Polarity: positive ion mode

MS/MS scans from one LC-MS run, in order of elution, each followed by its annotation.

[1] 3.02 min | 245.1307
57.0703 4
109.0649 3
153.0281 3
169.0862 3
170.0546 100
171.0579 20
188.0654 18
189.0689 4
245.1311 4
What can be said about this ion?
No annotation.

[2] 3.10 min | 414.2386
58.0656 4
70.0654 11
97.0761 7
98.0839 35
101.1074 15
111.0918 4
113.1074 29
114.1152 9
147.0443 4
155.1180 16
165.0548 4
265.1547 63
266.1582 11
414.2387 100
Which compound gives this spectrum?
Cc1cccc(C)c1NC(=O)CN1CCN(CC(O)COc2ccccc2O)CC1 or a close isomer (C23H31N3O4, [M+H]+). Likely class: Phenol ethers.
Structure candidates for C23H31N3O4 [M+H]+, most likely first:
  0.30 Cc1cccc(C)c1NC(=O)CN1CCN(CC(O)COc2ccccc2O)CC1
  0.11 Cc1cccc(C)c1NC(=O)CN1CCN(CC(O)COc2ccc(O)cc2)CC1 (in silico)
  0.59 not listed
Peak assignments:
  58.0656: C3H8N+
  70.0654: C4H8N+
  97.0761: C5H9N2+
  101.1074: C5H13N2+
  111.0918: C6H11N2+
  113.1074: C6H13N2+
  147.0443: C9H7O2+
  155.1180: C8H15N2O+
  165.0548: C9H9O3+
  265.1547: C14H21N2O3+
  414.2387: C23H32N3O4+ precursor

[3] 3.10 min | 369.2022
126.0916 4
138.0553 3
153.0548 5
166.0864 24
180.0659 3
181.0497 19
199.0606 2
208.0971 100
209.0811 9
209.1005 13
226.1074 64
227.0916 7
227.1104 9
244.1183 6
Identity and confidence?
Best formula C18H28N2O6 as [M+H]+; not identified further.
Peak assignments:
  126.0916: C7H12NO+
  153.0548: C8H9O3+
  166.0864: C9H12NO2+
  181.0497: C9H9O4+
  208.0971: C11H14NO3+
  209.0811: C11H13O4+
  226.1074: C11H16NO4+
  227.0916: C11H15O5+
  244.1183: C11H18NO5+
